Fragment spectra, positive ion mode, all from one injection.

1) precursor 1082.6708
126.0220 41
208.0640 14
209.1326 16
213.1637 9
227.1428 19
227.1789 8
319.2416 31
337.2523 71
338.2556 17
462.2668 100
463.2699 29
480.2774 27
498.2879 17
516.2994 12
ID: No annotation. tR 219 s.

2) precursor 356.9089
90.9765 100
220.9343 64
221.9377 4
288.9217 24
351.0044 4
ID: Not annotated. tR 277 s.

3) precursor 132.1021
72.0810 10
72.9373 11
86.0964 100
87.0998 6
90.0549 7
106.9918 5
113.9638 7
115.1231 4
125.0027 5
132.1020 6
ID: Ion C6H14NO2+, likely [M+H]+ of C6H13NO2; structure open. Class: Carboxylic acids and derivatives. tR 137 s.
Ranked candidates for C6H13NO2 [M+H]+: 0.28 Leucine, CC(C)CC(N)C(=O)O | 0.12 Isoleucine, CCC(C)C(N)C(=O)O | 0.05 Norleucine, CCCCC(N)C(=O)O | 0.55 not listed
Annotated peaks: 72.0810 C4H10N+ | 86.0964 C5H12N+ | 90.0549 C3H8NO2+ | 132.1020 C6H14NO2+ precursor

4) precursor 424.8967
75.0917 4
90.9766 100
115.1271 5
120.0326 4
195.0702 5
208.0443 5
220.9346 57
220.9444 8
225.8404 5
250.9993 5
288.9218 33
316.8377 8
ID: No annotation. tR 239 s.

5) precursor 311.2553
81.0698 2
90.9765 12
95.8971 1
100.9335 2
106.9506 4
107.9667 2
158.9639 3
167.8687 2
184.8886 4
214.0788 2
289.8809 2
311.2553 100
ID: Unassigned. tR 380 s.

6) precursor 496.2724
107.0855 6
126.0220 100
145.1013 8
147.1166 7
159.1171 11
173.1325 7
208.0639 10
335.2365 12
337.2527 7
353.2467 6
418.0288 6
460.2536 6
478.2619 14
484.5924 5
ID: Ion formula C26H42NO6S+; adduct and structure open. Class: Steroids and steroid derivatives. tR 211 s.
Annotated peaks: 107.0855 C8H11+ | 126.0220 C2H8NO3S+ | 145.1013 C11H13+ | 147.1166 C11H15+ | 159.1171 C12H15+ | 173.1325 C13H17+ | 208.0639 C7H14NO4S+ | 335.2365 C24H31O+ | 337.2527 C24H33O+ | 353.2467 C24H33O2+ | 478.2619 C26H40NO5S+

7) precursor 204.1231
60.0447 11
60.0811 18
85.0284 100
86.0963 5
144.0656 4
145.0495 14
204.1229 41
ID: Formula C9H18NO4, ion [M]+. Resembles Acetylcarnitine (CC(=O)OC(CC(=O)O)C[N+](C)(C)C) but not peak for peak; possibly an isomer. (Lipids and lipid-like molecules / Fatty Acyls). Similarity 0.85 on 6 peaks. tR 27 s.
Annotated peaks: 60.0811 C3H10N+ | 85.0284 C4H5O2+ | 145.0495 C6H9O4+ | 204.1229 C9H18NO4+ precursor

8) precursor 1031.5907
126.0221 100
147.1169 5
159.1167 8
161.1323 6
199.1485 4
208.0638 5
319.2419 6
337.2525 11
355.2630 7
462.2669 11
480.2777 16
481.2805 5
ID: Ion formula C52H91N2O14S2+; adduct and structure open. Class: Steroids and steroid derivatives. tR 204 s.
Ranked candidates for C26H45NO7S [2M+H]+: 0.30 taurohyocholic acid, CC(CCC(=O)NCCS(=O)(=O)O)C1CCC2C3C(O)C(O)C4CC(O)CCC4(C)C3CCC12C | 0.70 not listed
Annotated peaks: 126.0221 C2H8NO3S+ | 147.1169 C11H15+ | 159.1167 C12H15+ | 161.1323 C12H17+ | 199.1485 C15H19+ | 208.0638 C7H14NO4S+ | 355.2630 C24H35O2+ | 462.2669 C26H40NO4S+ | 480.2777 C26H42NO5S+

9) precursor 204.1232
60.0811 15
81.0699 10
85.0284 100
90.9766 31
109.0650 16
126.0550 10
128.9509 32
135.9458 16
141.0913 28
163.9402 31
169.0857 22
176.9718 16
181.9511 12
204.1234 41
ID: Ion formula C9H18NO4+; adduct and structure open. tR 51 s.
Ranked candidates for C9H18NO4 [M]+: 0.36 Acetylcarnitine, CC(=O)OC(CC(=O)O)C[N+](C)(C)C | 0.64 not listed
Annotated peaks: 60.0811 C3H10N+ | 81.0699 C6H9+ | 85.0284 C4H5O2+ | 109.0650 C7H9O+ | 126.0550 C6H8NO2+ | 141.0913 C8H13O2+ | 169.0857 C9H13O3+ | 204.1234 C9H18NO4+ precursor

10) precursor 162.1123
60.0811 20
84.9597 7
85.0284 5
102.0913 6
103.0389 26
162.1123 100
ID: Ion formula C7H16NO3+; adduct and structure open. Class: Organonitrogen compounds. tR 27 s.
Annotated peaks: 60.0811 C3H10N+ | 85.0284 C4H5O2+ | 102.0913 C5H12NO+ | 103.0389 C4H7O3+ | 162.1123 C7H16NO3+ precursor

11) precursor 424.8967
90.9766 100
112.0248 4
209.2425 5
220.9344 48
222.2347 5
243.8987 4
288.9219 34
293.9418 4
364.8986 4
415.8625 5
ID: No confident match or formula. tR 259 s.

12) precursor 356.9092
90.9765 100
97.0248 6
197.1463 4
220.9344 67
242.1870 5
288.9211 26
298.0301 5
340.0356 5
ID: Unassigned. tR 185 s.

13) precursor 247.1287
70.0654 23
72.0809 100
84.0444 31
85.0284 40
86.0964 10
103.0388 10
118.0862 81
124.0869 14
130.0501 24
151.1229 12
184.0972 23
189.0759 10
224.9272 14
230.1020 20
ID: Ion C10H19N2O5+, likely [M+H]+ of C10H18N2O5; structure open. Class: Carboxylic acids and derivatives. tR 29 s.
Ranked candidates for C10H18N2O5 [M+H]+: 0.36 gamma-glutamylvaline, CC(C)C(NC(=O)CCC(N)C(=O)O)C(=O)O | 0.05 H-glu-val-oh, CC(C)C(NC(=O)C(N)CCC(=O)O)C(=O)O | 0.05 2-amino-5-[[(1S)-1-carboxybutyl]amino]-5-oxopentanoic acid, CCCC(NC(=O)CCC(N)C(=O)O)C(=O)O | 0.54 not listed
Annotated peaks: 70.0654 C4H8N+ | 72.0809 C4H10N+ | 84.0444 C4H6NO+ | 85.0284 C4H5O2+ | 86.0964 C5H12N+ | 103.0388 C4H7O3+ | 118.0862 C5H12NO2+ | 130.0501 C5H8NO3+ | 151.1229 C9H15N2+ | 184.0972 C9H14NO3+ | 189.0759 C8H13O5+ | 230.1020 C10H16NO5+

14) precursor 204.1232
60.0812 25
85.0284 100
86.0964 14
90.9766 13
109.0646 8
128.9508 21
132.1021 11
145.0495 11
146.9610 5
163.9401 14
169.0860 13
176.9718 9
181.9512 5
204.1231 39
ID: Ion formula C9H18NO4+; adduct and structure open. tR 40 s.
Annotated peaks: 60.0812 C3H10N+ | 85.0284 C4H5O2+ | 86.0964 C5H12N+ | 109.0646 C7H9O+ | 132.1021 C6H14NO2+ | 145.0495 C6H9O4+ | 169.0860 C9H13O3+ | 204.1231 C9H18NO4+ precursor

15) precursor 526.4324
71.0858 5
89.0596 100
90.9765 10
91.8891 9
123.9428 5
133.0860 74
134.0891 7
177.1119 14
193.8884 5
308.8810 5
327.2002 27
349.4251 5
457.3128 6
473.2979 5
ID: Ion C27H60NO8+, likely [M+NH4]+ of C27H56O8; structure open. Class: Organooxygen compounds. tR 382 s.
Ranked candidates for C27H56O8 [M+NH4]+: 0.19 CCCCCCCCCCCCCOCCOCCOCCOCCOCCOCCOCCO | 0.10 CCCCCCCCCCCC(C)OCCOCCOCCOCCOCCOCCOCCO (in silico) | 0.71 not listed
Annotated peaks: 71.0858 C5H11+

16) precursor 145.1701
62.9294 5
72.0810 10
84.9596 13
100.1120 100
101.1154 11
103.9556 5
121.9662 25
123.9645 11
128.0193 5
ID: Ion C8H21N2+, likely [M+H]+ of C8H20N2; structure open. Class: Organonitrogen compounds. tR 158 s.
Ranked candidates for C8H20N2 [M+H]+: 0.27 N,N'-diethylbutane-1,4-diamine, CCNCCCCNCC | 0.73 not listed
Annotated peaks: 72.0810 C4H10N+ | 100.1120 C6H14N+

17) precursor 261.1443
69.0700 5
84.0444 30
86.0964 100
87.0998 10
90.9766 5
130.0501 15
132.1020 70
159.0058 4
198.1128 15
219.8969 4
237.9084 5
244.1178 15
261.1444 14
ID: gamma-Glutamylleucine, C11H20N2O5, [M+H]+, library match (level 2). SMILES CC(C)CC(NC(=O)CCC(N)C(=O)O)C(=O)O Regioisomers cannot be ruled out by MS2. Compound class: Organic acids and derivatives / Carboxylic acids and derivatives. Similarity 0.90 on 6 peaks. tR 59 s.
Annotated peaks: 84.0444 C4H6NO+ | 86.0964 C5H12N+ | 130.0501 C5H8NO3+ | 132.1020 C6H14NO2+ | 198.1128 C10H16NO3+ | 244.1178 C11H18NO5+ | 261.1444 C11H21N2O5+ precursor

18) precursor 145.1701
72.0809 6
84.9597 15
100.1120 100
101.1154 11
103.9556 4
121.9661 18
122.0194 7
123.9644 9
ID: Ion C8H21N2+, likely [M+H]+ of C8H20N2; structure open. Class: Organonitrogen compounds. tR 148 s.
Ranked candidates for C8H20N2 [M+H]+: 0.27 N,N'-diethylbutane-1,4-diamine, CCNCCCCNCC | 0.73 not listed
Annotated peaks: 72.0809 C4H10N+ | 100.1120 C6H14N+

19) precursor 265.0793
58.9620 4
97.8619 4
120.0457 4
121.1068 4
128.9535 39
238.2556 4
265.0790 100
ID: Unassigned. tR 282 s.

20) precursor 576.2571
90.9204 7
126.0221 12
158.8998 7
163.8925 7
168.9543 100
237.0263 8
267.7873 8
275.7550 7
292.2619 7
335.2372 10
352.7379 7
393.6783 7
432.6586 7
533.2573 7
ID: Unknown. tR 200 s.

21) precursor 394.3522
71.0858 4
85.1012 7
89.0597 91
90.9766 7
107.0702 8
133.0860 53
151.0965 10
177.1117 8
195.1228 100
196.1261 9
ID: Ion C21H48NO5+, likely [M+NH4]+ of C21H44O5; structure open. Class: Organooxygen compounds. tR 391 s.
Ranked candidates for C21H44O5 [M+NH4]+: 0.13 2-[2-[2-(2-tridecoxyethoxy)ethoxy]ethoxy]ethanol, CCCCCCCCCCCCCOCCOCCOCCOCCO | 0.06 2-[2-[2-(2-tridecan-7-yloxyethoxy)ethoxy]ethoxy]ethanol, CCCCCCC(CCCCCC)OCCOCCOCCOCCO | 0.04 CCCCCCCCCCCC(C)OCCOCCOCCOCCO (in silico) | 0.77 not listed
Annotated peaks: 71.0858 C5H11+ | 85.1012 C6H13+ | 107.0702 C4H11O3+ | 151.0965 C6H15O4+ | 195.1228 C8H19O5+

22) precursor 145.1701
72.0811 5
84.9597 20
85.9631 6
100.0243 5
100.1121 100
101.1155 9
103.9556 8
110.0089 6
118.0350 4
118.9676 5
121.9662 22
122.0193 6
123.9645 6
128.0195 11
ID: Ion C8H21N2+, likely [M+H]+ of C8H20N2; structure open. Class: Organonitrogen compounds. tR 96 s.
Ranked candidates for C8H20N2 [M+H]+: 0.27 N,N'-diethylbutane-1,4-diamine, CCNCCCCNCC | 0.73 not listed
Annotated peaks: 72.0811 C4H10N+ | 100.1121 C6H14N+

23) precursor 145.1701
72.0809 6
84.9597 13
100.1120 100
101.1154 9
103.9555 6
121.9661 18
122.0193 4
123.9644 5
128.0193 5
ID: Ion C8H21N2+, likely [M+H]+ of C8H20N2; structure open. Class: Organonitrogen compounds. tR 137 s.
Ranked candidates for C8H20N2 [M+H]+: 0.27 N,N'-diethylbutane-1,4-diamine, CCNCCCCNCC | 0.73 not listed
Annotated peaks: 72.0809 C4H10N+ | 100.1120 C6H14N+

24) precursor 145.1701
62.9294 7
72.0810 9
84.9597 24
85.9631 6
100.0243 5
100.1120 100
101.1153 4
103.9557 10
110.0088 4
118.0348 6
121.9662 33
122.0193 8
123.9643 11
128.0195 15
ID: Ion C8H21N2+, likely [M+H]+ of C8H20N2; structure open. Class: Organonitrogen compounds. tR 85 s.
Ranked candidates for C8H20N2 [M+H]+: 0.27 N,N'-diethylbutane-1,4-diamine, CCNCCCCNCC | 0.73 not listed
Annotated peaks: 72.0810 C4H10N+ | 100.1120 C6H14N+

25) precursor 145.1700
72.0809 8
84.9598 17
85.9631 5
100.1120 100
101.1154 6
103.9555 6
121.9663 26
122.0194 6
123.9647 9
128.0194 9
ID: Ion C8H21N2+, likely [M+H]+ of C8H20N2; structure open. Class: Organonitrogen compounds. tR 117 s.
Ranked candidates for C8H20N2 [M+H]+: 0.27 N,N'-diethylbutane-1,4-diamine, CCNCCCCNCC | 0.73 not listed
Annotated peaks: 72.0809 C4H10N+ | 100.1120 C6H14N+

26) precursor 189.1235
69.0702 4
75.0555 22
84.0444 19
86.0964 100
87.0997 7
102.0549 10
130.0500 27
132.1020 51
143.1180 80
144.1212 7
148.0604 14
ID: Ion C8H17N2O3+, likely [M+H]+ of C8H16N2O3; structure open. Class: Carboxylic acids and derivatives. tR 34 s.
Ranked candidates for C8H16N2O3 [M+H]+: 0.15 Gly-Ile, CCC(C)C(NC(=O)CN)C(=O)O | 0.12 Gly-Leu, CC(C)CC(NC(=O)CN)C(=O)O | 0.73 not listed
Annotated peaks: 69.0702 C5H9+ | 75.0555 C2H7N2O+ | 84.0444 C4H6NO+ | 86.0964 C5H12N+ | 102.0549 C4H8NO2+ | 130.0500 C5H8NO3+ | 132.1020 C6H14NO2+ | 143.1180 C7H15N2O+

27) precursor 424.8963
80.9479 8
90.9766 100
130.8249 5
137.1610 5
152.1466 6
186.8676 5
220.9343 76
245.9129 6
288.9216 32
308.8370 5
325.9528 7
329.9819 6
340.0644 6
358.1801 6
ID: Unknown. tR 278 s.

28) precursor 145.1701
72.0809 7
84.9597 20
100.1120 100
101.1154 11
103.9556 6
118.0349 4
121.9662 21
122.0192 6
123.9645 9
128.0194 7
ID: Ion C8H21N2+, likely [M+H]+ of C8H20N2; structure open. Class: Organonitrogen compounds. tR 127 s.
Ranked candidates for C8H20N2 [M+H]+: 0.27 N,N'-diethylbutane-1,4-diamine, CCNCCCCNCC | 0.73 not listed
Annotated peaks: 72.0809 C4H10N+ | 100.1120 C6H14N+

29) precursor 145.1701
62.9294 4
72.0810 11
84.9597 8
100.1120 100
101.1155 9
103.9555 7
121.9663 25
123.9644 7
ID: Ion C8H21N2+, likely [M+H]+ of C8H20N2; structure open. Class: Organonitrogen compounds. tR 179 s.
Ranked candidates for C8H20N2 [M+H]+: 0.27 N,N'-diethylbutane-1,4-diamine, CCNCCCCNCC | 0.73 not listed
Annotated peaks: 72.0810 C4H10N+ | 100.1120 C6H14N+

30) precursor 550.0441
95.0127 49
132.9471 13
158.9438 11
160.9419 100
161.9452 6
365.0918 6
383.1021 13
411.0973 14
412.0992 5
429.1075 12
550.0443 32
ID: No confident match or formula. tR 286 s.

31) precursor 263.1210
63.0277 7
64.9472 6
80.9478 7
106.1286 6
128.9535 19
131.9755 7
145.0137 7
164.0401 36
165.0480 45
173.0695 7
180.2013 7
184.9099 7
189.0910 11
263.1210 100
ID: Unknown. tR 224 s.

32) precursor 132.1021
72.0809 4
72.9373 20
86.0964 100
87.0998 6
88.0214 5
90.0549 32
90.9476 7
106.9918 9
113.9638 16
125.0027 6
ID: Ion C6H14NO2+, likely [M+H]+ of C6H13NO2; structure open. Class: Carboxylic acids and derivatives. tR 71 s.
Ranked candidates for C6H13NO2 [M+H]+: 0.28 Leucine, CC(C)CC(N)C(=O)O | 0.12 Isoleucine, CCC(C)C(N)C(=O)O | 0.05 Norleucine, CCCCC(N)C(=O)O | 0.55 not listed
Annotated peaks: 72.0809 C4H10N+ | 86.0964 C5H12N+ | 90.0549 C3H8NO2+

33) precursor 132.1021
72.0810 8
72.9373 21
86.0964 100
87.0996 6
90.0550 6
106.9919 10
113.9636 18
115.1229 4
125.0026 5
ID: Ion C6H14NO2+, likely [M+H]+ of C6H13NO2; structure open. Class: Carboxylic acids and derivatives. tR 105 s.
Ranked candidates for C6H13NO2 [M+H]+: 0.29 Leucine, CC(C)CC(N)C(=O)O | 0.12 Isoleucine, CCC(C)C(N)C(=O)O | 0.05 Norleucine, CCCCC(N)C(=O)O | 0.54 not listed
Annotated peaks: 72.0810 C4H10N+ | 86.0964 C5H12N+ | 90.0550 C3H8NO2+

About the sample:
Organism: Mus sp.
Acquired on: Q Exactive
This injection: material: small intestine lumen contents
Study: Mice GI lumen contents
Keywords: Metabolomics, Mice, Mice GI contents
